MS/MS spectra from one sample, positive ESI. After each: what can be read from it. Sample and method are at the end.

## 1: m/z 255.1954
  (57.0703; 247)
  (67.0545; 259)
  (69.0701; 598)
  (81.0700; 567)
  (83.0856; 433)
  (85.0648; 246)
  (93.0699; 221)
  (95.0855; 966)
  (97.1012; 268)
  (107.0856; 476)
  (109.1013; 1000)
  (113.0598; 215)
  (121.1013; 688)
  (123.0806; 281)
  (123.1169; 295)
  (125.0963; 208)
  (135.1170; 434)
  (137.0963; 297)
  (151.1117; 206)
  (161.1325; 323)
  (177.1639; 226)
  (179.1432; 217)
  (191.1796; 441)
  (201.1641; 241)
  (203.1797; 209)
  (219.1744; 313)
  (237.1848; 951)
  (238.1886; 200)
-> Ion formula C15H27O3+; adduct and structure open. RT = 4.6 min.
Peaks: m/z 57.0703 C4H9+ | m/z 67.0545 C5H7+ | m/z 69.0701 C5H9+ | m/z 81.0700 C6H9+ | m/z 83.0856 C6H11+ | m/z 85.0648 C5H9O+ | m/z 93.0699 C7H9+ | m/z 95.0855 C7H11+ | m/z 97.1012 C7H13+ | m/z 107.0856 C8H11+ | m/z 109.1013 C8H13+ | m/z 113.0598 C6H9O2+ | m/z 121.1013 C9H13+ | m/z 123.0806 C8H11O+ | m/z 123.1169 C9H15+ | m/z 125.0963 C8H13O+ | m/z 135.1170 C10H15+ | m/z 137.0963 C9H13O+ | m/z 151.1117 C10H15O+ | m/z 161.1325 C12H17+ (C3H10O3 lost) | m/z 177.1639 C13H21+ (C2H6O3 lost) | m/z 179.1432 C12H19O+ (C3H8O2 lost) | m/z 191.1796 C14H23+ (CH2O2 + H2O lost) | m/z 201.1641 C15H21+ (3 H2O lost) | m/z 219.1744 C15H23O+ (2 H2O lost) | m/z 237.1848 C15H25O2+ (H2O lost)

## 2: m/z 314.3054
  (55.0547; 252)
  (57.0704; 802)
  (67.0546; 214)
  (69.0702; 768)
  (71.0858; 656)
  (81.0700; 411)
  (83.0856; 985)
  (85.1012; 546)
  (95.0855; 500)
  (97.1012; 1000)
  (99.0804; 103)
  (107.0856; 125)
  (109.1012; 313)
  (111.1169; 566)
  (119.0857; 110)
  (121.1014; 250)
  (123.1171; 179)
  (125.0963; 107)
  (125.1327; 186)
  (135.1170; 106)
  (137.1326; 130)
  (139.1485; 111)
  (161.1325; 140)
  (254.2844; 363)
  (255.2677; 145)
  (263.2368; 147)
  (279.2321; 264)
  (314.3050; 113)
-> Ion formula C19H40NO2+; adduct and structure open. RT = 4.6 min.
Peaks: m/z 55.0547 C4H7+ | m/z 57.0704 C4H9+ | m/z 67.0546 C5H7+ | m/z 69.0702 C5H9+ | m/z 71.0858 C5H11+ | m/z 81.0700 C6H9+ | m/z 83.0856 C6H11+ | m/z 85.1012 C6H13+ | m/z 95.0855 C7H11+ | m/z 97.1012 C7H13+ | m/z 99.0804 C6H11O+ | m/z 107.0856 C8H11+ | m/z 109.1012 C8H13+ | m/z 111.1169 C8H15+ | m/z 119.0857 C9H11+ | m/z 121.1014 C9H13+ | m/z 123.1171 C9H15+ | m/z 125.0963 C8H13O+ | m/z 125.1327 C9H17+ | m/z 135.1170 C10H15+ | m/z 137.1326 C10H17+ | m/z 139.1485 C10H19+ | m/z 161.1325 C12H17+ | m/z 254.2844 C17H36N+ (C2H4O2 lost) | m/z 255.2677 C17H35O+ (C2H5NO lost) | m/z 314.3050 C19H40NO2+ precursor

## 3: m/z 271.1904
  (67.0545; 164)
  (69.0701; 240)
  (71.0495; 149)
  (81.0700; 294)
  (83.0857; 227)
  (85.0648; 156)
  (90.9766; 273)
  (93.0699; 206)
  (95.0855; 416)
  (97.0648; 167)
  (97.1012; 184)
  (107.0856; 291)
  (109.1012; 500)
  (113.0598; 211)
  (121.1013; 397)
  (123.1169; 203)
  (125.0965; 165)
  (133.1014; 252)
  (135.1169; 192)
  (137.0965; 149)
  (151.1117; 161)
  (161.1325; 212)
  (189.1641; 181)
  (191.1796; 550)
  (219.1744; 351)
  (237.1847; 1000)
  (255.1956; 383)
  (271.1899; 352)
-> Level 3: related to the [M+H]+ ion of 1-methyl-4-(6-methylhept-5-en-2-yl)-2,3-dioxabicyclo[2.2.2]oct-5-ene, CC(C)=CCCC(C)C12C=CC(C)(CC1)OO2, with +H2O2 (+34.0055 Da). Formula C15H26O4, [M+H]+. The scaffold is a hypothesis. RT = 4.6 min.
Peaks: m/z 67.0545 C5H7+ | m/z 69.0701 C5H9+ | m/z 71.0495 C4H7O+ | m/z 81.0700 C6H9+ | m/z 83.0857 C6H11+ | m/z 85.0648 C5H9O+ | m/z 93.0699 C7H9+ | m/z 95.0855 C7H11+ | m/z 97.0648 C6H9O+ | m/z 97.1012 C7H13+ | m/z 107.0856 C8H11+ | m/z 109.1012 C8H13+ | m/z 113.0598 C6H9O2+ | m/z 121.1013 C9H13+ | m/z 123.1169 C9H15+ | m/z 125.0965 C8H13O+ | m/z 133.1014 C10H13+ | m/z 135.1169 C10H15+ | m/z 151.1117 C10H15O+ | m/z 161.1325 C12H17+ | m/z 191.1796 C14H23+ (CH4O4 lost) | m/z 271.1899 C15H27O4+ precursor

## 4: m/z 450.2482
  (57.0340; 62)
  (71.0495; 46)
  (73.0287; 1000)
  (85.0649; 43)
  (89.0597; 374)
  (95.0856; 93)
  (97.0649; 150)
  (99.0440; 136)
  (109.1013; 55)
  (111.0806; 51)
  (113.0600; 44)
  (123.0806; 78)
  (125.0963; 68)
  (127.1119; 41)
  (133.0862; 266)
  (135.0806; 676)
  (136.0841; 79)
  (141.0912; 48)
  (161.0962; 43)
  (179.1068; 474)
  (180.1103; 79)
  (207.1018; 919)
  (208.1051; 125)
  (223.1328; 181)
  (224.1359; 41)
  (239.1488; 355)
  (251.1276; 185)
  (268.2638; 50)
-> Likely formula C24H32O7 ([M+NH4]+, ion C24H36NO7+). Class: Benzene and substituted derivatives. RT = 4.7 min.
Peaks: m/z 57.0340 C3H5O+ | m/z 71.0495 C4H7O+ | m/z 73.0287 C3H5O2+ | m/z 85.0649 C5H9O+ | m/z 95.0856 C7H11+ | m/z 97.0649 C6H9O+ | m/z 99.0440 C5H7O2+ | m/z 109.1013 C8H13+ | m/z 111.0806 C7H11O+ | m/z 113.0600 C6H9O2+ | m/z 123.0806 C8H11O+ | m/z 125.0963 C8H13O+ | m/z 127.1119 C8H15O+ | m/z 135.0806 C9H11O+ | m/z 141.0912 C8H13O2+ | m/z 161.0962 C11H13O+ | m/z 179.1068 C11H15O2+ | m/z 207.1018 C12H15O3+ | m/z 223.1328 C13H19O3+ | m/z 239.1488 C10H23O6+ | m/z 251.1276 C14H19O4+

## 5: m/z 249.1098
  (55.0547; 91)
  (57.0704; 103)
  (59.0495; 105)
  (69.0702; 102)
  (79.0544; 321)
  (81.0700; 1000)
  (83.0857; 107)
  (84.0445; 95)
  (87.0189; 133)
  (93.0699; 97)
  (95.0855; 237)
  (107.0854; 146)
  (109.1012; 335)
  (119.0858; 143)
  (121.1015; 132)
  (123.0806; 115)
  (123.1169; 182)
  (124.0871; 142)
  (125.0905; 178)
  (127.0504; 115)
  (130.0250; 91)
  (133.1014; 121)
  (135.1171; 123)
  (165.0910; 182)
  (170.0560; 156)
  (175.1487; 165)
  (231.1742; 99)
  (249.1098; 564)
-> Likely formula C12H18O4 ([M+Na]+, ion C12H18NaO4+). Another ion of the same compound would help confirm this. RT = 4.7 min.
Peaks: m/z 55.0547 C4H7+ | m/z 57.0704 C4H9+ | m/z 59.0495 C3H7O+ | m/z 69.0702 C5H9+ | m/z 79.0544 C6H7+ | m/z 81.0700 C6H9+ | m/z 83.0857 C6H11+ | m/z 93.0699 C7H9+ | m/z 95.0855 C7H11+ | m/z 107.0854 C8H11+ | m/z 109.1012 C8H13+ | m/z 119.0858 C9H11+ | m/z 121.1015 C9H13+ | m/z 123.0806 C8H11O+ | m/z 123.1169 C9H15+ | m/z 133.1014 C10H13+ | m/z 135.1171 C10H15+ | m/z 165.0910 C10H13O2+ (C2H5NaO2 lost) | m/z 249.1098 C12H18NaO4+ precursor

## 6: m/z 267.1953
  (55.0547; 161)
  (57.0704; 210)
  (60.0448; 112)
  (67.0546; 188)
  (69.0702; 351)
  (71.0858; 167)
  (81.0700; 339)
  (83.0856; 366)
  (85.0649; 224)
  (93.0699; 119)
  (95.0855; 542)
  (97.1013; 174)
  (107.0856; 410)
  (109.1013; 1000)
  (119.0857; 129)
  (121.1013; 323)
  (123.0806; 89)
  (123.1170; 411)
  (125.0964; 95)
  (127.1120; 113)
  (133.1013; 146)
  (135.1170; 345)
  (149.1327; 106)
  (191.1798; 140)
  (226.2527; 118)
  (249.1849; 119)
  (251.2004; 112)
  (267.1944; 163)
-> Ion formula C16H27O3+; adduct and structure open. RT = 4.7 min.
Peaks: m/z 55.0547 C4H7+ | m/z 57.0704 C4H9+ | m/z 67.0546 C5H7+ | m/z 69.0702 C5H9+ | m/z 71.0858 C5H11+ | m/z 81.0700 C6H9+ | m/z 83.0856 C6H11+ | m/z 85.0649 C5H9O+ | m/z 93.0699 C7H9+ | m/z 95.0855 C7H11+ | m/z 97.1013 C7H13+ | m/z 107.0856 C8H11+ | m/z 109.1013 C8H13+ | m/z 119.0857 C9H11+ | m/z 121.1013 C9H13+ | m/z 123.0806 C8H11O+ | m/z 123.1170 C9H15+ | m/z 125.0964 C8H13O+ | m/z 127.1120 C8H15O+ | m/z 133.1013 C10H13+ | m/z 135.1170 C10H15+ | m/z 149.1327 C11H17+ | m/z 191.1798 C14H23+ (C2H4O3 lost) | m/z 249.1849 C16H25O2+ (H2O lost) | m/z 267.1944 C16H27O3+ precursor

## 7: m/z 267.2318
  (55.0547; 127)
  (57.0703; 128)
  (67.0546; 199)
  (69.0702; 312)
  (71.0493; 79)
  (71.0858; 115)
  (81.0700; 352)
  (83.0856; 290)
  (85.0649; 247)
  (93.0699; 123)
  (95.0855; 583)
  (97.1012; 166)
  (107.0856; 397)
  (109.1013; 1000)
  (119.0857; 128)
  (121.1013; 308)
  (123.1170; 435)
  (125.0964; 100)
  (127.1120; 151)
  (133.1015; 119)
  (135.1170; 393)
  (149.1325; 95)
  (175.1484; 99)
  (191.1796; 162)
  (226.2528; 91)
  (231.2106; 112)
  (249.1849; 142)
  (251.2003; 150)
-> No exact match. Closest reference: FA 18:1 ([M+H]+ 283.2632), shifted by -16.0313 (-CH4). Ion C17H31O2+, neutral C17H30O2. The formula is firmer than the structure. RT = 4.7 min.
Peaks: m/z 55.0547 C4H7+ | m/z 57.0703 C4H9+ | m/z 67.0546 C5H7+ | m/z 69.0702 C5H9+ | m/z 71.0493 C4H7O+ | m/z 71.0858 C5H11+ | m/z 81.0700 C6H9+ | m/z 83.0856 C6H11+ | m/z 85.0649 C5H9O+ | m/z 93.0699 C7H9+ | m/z 95.0855 C7H11+ | m/z 97.1012 C7H13+ | m/z 107.0856 C8H11+ | m/z 109.1013 C8H13+ | m/z 119.0857 C9H11+ | m/z 121.1013 C9H13+ | m/z 123.1170 C9H15+ | m/z 125.0964 C8H13O+ | m/z 127.1120 C8H15O+ | m/z 133.1015 C10H13+ | m/z 135.1170 C10H15+ | m/z 149.1325 C11H17+ | m/z 231.2106 C17H27+ (2 H2O lost)

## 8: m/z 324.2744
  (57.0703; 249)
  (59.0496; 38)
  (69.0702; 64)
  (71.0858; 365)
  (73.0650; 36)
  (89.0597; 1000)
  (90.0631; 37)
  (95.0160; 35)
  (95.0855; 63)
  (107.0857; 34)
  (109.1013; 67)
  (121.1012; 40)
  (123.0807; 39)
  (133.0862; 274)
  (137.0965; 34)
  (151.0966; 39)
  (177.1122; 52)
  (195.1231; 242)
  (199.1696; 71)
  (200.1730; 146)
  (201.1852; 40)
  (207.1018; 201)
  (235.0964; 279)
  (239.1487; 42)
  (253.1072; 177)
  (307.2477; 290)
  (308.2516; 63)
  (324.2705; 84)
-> Likely formula C16H34O5 ([M+NH4]+, ion C16H38NO5+). Class: Organooxygen compounds. RT = 4.7 min.
Peaks: m/z 57.0703 C4H9+ | m/z 69.0702 C5H9+ | m/z 71.0858 C5H11+ | m/z 89.0597 C4H9O2+ | m/z 95.0855 C7H11+ | m/z 109.1013 C8H13+ | m/z 121.1012 C9H13+ | m/z 133.0862 C6H13O3+ | m/z 177.1122 C8H17O4+ | m/z 195.1231 C8H19O5+ | m/z 307.2477 C16H35O5+ (NH3 lost)
Ranked candidates for C16H34O5 [M+NH4]+: CCCCCCCCOCCOCCOCCOCCO, p=0.42 | 2-[2-[2-[2-(3-methylheptoxy)ethoxy]ethoxy]ethoxy]ethanol, CCCCC(C)CCOCCOCCOCCOCCO, p=0.03 | none of these, p=0.55

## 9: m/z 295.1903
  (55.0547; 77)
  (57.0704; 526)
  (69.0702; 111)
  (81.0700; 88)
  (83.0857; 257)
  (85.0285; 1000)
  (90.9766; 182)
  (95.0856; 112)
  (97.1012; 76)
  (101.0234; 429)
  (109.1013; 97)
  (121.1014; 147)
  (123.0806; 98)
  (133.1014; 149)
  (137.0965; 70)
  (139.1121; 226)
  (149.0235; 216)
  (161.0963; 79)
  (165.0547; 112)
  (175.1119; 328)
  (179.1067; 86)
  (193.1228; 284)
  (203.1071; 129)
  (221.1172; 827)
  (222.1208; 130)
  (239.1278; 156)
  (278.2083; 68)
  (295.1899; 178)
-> Likely formula C17H26O4 ([M+H]+, ion C17H27O4+). RT = 4.7 min.
Peaks: m/z 55.0547 C4H7+ | m/z 57.0704 C4H9+ | m/z 69.0702 C5H9+ | m/z 81.0700 C6H9+ | m/z 83.0857 C6H11+ | m/z 85.0285 C4H5O2+ | m/z 95.0856 C7H11+ | m/z 97.1012 C7H13+ | m/z 101.0234 C4H5O3+ | m/z 109.1013 C8H13+ | m/z 121.1014 C9H13+ | m/z 123.0806 C8H11O+ | m/z 133.1014 C10H13+ | m/z 137.0965 C9H13O+ | m/z 139.1121 C9H15O+ | m/z 149.0235 C8H5O3+ | m/z 161.0963 C11H13O+ | m/z 165.0547 C9H9O3+ | m/z 175.1119 C12H15O+ | m/z 179.1067 C11H15O2+ | m/z 193.1228 C12H17O2+ | m/z 221.1172 C13H17O3+ (C4H10O lost) | m/z 239.1278 C13H19O4+ (C4H8 lost) | m/z 295.1899 C17H27O4+ precursor

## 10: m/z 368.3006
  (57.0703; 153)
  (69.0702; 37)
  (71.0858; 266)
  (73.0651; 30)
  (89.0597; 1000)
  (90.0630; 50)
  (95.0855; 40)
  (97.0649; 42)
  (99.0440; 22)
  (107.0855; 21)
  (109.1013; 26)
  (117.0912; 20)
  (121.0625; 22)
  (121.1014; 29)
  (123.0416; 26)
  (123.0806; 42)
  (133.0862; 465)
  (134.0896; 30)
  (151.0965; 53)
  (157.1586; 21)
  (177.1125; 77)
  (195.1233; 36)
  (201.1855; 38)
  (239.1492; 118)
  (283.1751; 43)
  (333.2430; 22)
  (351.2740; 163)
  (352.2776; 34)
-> Likely formula C18H38O6 ([M+NH4]+, ion C18H42NO6+). Class: Organooxygen compounds. RT = 4.8 min.
Peaks: m/z 57.0703 C4H9+ | m/z 71.0858 C5H11+ | m/z 89.0597 C4H9O2+ | m/z 95.0855 C7H11+ | m/z 97.0649 C6H9O+ | m/z 123.0806 C8H11O+ | m/z 133.0862 C6H13O3+ | m/z 151.0965 C6H15O4+ | m/z 177.1125 C8H17O4+ | m/z 239.1492 C10H23O6+ | m/z 351.2740 C18H39O6+ (NH3 lost)
Ranked candidates for C18H38O6 [M+NH4]+: 3,6,9,12,15-Pentaoxatricosan-1-ol, CCCCCCCCOCCOCCOCCOCCOCCO, p=0.29 | CCC(C)CCCCOCCOCCOCCOCCOCCO, p=0.11 | none of these, p=0.60

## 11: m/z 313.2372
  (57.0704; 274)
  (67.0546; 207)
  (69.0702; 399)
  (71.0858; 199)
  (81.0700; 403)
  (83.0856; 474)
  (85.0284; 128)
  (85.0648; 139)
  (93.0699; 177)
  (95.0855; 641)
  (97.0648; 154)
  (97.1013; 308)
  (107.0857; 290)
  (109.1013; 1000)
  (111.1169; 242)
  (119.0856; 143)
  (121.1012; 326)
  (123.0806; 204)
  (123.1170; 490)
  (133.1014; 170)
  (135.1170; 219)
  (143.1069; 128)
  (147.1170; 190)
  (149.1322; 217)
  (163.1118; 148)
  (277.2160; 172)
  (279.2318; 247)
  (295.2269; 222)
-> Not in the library, but it fragments like FA 18:2;O offset by +15.9949 = +O. Likely C18H32O4, observed as [M+H]+. Suggests an extra oxygen (hydroxylated or oxidized form). The link is tentative. RT = 4.8 min.
Peaks: m/z 57.0704 C4H9+ | m/z 67.0546 C5H7+ | m/z 69.0702 C5H9+ | m/z 71.0858 C5H11+ | m/z 81.0700 C6H9+ | m/z 83.0856 C6H11+ | m/z 85.0284 C4H5O2+ | m/z 85.0648 C5H9O+ | m/z 93.0699 C7H9+ | m/z 95.0855 C7H11+ | m/z 97.0648 C6H9O+ | m/z 97.1013 C7H13+ | m/z 107.0857 C8H11+ | m/z 109.1013 C8H13+ | m/z 111.1169 C8H15+ | m/z 119.0856 C9H11+ | m/z 121.1012 C9H13+ | m/z 123.0806 C8H11O+ | m/z 123.1170 C9H15+ | m/z 133.1014 C10H13+ | m/z 135.1170 C10H15+ | m/z 147.1170 C11H15+ | m/z 149.1322 C11H17+ | m/z 163.1118 C11H15O+ | m/z 277.2160 C18H29O2+ (2 H2O lost) | m/z 295.2269 C18H31O3+ (H2O lost)

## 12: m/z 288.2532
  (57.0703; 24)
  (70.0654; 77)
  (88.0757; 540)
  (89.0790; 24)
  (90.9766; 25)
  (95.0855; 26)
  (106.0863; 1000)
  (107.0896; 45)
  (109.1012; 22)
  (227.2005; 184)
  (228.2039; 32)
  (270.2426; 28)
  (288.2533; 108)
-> Neutral formula C16H33NO3 ([M+H]+); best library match Lauryl diethanolamide, SMILES CCCCCCCCCCCC(=O)N(CCO)CCO. Chain, branch and double-bond positions are not determined. (Lipids and lipid-like molecules > Fatty Acyls). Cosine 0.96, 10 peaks. RT = 4.8 min.
Peaks: m/z 57.0703 C4H9+ | m/z 70.0654 C4H8N+ | m/z 88.0757 C4H10NO+ | m/z 95.0855 C7H11+ | m/z 106.0863 C4H12NO2+ | m/z 109.1012 C8H13+ | m/z 227.2005 C14H27O2+ (C2H7NO lost) | m/z 270.2426 C16H32NO2+ (H2O lost) | m/z 288.2533 C16H34NO3+ precursor

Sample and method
Acquired on: Q Exactive
This injection: run type: blank
Data set: Schizophrenia and aging study
Tags: Metabolomics, Stool, LC/MS
Repository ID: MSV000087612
